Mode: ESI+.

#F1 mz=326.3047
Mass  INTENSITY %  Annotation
95.0841  38  C7H11+
97.1014  15  C7H13+
109.1010  11  C8H13+
110.1046  14
111.1137  11
121.1012  13  C9H13+
131.0811  11
133.1069  12
137.0946  13  C9H13O+
139.1338  10
163.1485  15  C12H19+
165.1251  12
191.1723  11
193.1538  15
213.1827  12  C13H25O2+
228.9711  11
235.2416  10  C17H31+ loss of C3H9NO2
237.1770  14
239.1987  13  C15H27O2+ loss of C5H13N
245.2255  43  C18H29+ loss of C2H11NO2
250.9360  11
253.2172  10  C16H29O2+ loss of C4H11N
257.2481  15  C16H33O2+ loss of C4H7N
261.0668  15
263.2375  100  C18H31O+ loss of C2H9NO
264.2412  12
265.2217  16
265.2570  15
280.9203  12
291.2808  10
294.8768  15
305.8275  15
307.2604  13
309.2869  15
310.2786  22
311.2919  11
Annotation?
Composition C20H40NO2+; not identified further. Confidence 0.98. tR 0.9 min.

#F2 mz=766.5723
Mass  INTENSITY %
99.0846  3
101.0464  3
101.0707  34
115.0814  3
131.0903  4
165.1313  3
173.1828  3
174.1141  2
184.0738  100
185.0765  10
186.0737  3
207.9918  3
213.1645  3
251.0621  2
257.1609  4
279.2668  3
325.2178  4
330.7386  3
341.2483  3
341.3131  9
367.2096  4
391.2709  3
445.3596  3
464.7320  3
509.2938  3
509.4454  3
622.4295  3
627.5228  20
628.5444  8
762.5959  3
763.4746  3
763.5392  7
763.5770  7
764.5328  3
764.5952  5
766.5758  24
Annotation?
[M+H]+ of PC O-36:5, C44H80NO7P (rule-based lipid annotation). tR 11.6 min.

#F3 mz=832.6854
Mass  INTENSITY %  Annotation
166.0981  4
173.0777  10
184.0715  6
252.2645  2
264.2659  7  C18H34N+
265.2569  2
282.2162  2
282.2795  26  C18H36NO+
283.2821  6
300.2891  13  C18H38NO2+
337.2787  3
575.5057  4
576.5197  2
616.5970  3
634.6078  5  C41H80NO3+
635.6175  5
652.6259  33  C41H82NO4+
653.6235  19  C45H81O2+
654.6295  3
670.5636  6  C39H76NO7+
670.6308  100  C41H84NO5+
671.6378  36
672.6334  5
686.4749  2
829.5988  3
829.6564  2
830.5444  3
832.6917  11  C47H94NO10+ precursor
Annotation?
Likely formula C47H93NO10 ([M+H]+, ion C47H94NO10+). Likely class: Sphingolipids. Confidence 0.97. tR 11.8 min.

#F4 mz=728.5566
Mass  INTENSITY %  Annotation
81.0319  9
81.0703  17  C6H9+
87.0389  9
151.1144  9
164.0076  16
184.0726  19  C5H15NO4P+
186.1281  15  C13H16N+
206.1400  9
247.2466  8
273.1822  9  C18H25O2+
299.2597  17  C21H33N+•
308.2964  11
311.2547  8  C19H35O3+
313.2680  12
314.2094  9
339.2880  100  C21H39O3+
340.2952  18
367.1319  8
390.2785  27  C27H36NO+
391.2801  11
462.2928  15  C23H45NO6P+
508.6940  8
587.5479  24  C36H76O3P+
588.5375  10
589.5306  15  C35H74O4P+
591.5330  8  C38H71O4+
682.4149  9
685.4337  45
686.4368  13
687.4340  17
707.1624  11
725.1844  12
725.4966  21
725.5641  12
726.4949  9
728.5551  50  C41H79NO7P+ precursor
Best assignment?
Composition C41H79NO7P+; not identified further. Likely class: Glycerophospholipids. Confidence 0.95. tR 12.9 min.

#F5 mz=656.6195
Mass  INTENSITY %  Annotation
85.0646  3  C5H9O+
115.9640  2
117.0907  4  C6H13O2+
166.1317  4
179.1705  3
187.1243  2
224.1089  2
243.1127  3
252.2673  10  C17H34N+
254.2917  4
264.1933  3  C16H26NO2+
264.2686  26  C18H34N+
265.2689  4
270.2783  6  C17H36NO+
282.2769  40  C18H36NO+
283.2839  11
300.2886  24  C18H38NO2+
301.2889  8  C22H37+
315.2878  2  C19H39O3+
318.3020  7
356.3492  3  C22H46NO2+
357.1617  2
363.2809  3
367.1989  3
369.7750  3
421.9712  4
460.2969  6
461.2944  3
516.9523  3
620.6011  12
621.6208  5
638.6109  37
639.6086  15
640.6339  3
654.9240  5
656.6183  100  C40H82NO5+ precursor
What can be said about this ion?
Likely formula C40H81NO5 ([M+H]+, ion C40H82NO5+). Likely class: Sphingolipids. Confidence 0.94. tR 13.7 min.

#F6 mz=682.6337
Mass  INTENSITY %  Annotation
87.0465  6
121.1003  12  C9H13+
135.1170  7  C10H15+
155.0090  5
175.1309  5
233.1708  5
252.2670  18  C17H34N+
264.2710  33
265.2614  8
270.2809  10
271.2831  6
282.2774  63  C18H36NO+
283.2771  9
300.2892  22  C18H38NO2+
318.3008  7  C18H40NO3+
320.2585  5  C20H34NO2+
424.3736  9
439.2119  6
455.8015  5
495.2562  6
496.2723  5
628.6043  8  C42H78NO2+ loss of 3 H2O
646.6042  16
647.6050  5
663.4423  12
664.4846  6
664.6263  58  C42H82NO4+ loss of H2O
665.6213  35
665.6699  9
666.6487  10
667.4925  5
679.1208  5
679.6075  8
680.6119  6
680.9672  10
682.6332  100  C42H84NO5+ precursor
Which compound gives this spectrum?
Likely formula C42H83NO5 ([M+H]+, ion C42H84NO5+). Likely class: Sphingolipids. Confidence 0.94. tR 13.7 min.

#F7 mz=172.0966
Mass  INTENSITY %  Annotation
87.0442  30  C4H7O2+ loss of C4H7NO
95.0819  11
99.0492  10
172.0960  100  C8H14NO3+ precursor
Best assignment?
Composition C8H14NO3+; not identified further. Confidence 0.93. tR 14.6 min.

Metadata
Instrument: maXis
Run type: blank
Title: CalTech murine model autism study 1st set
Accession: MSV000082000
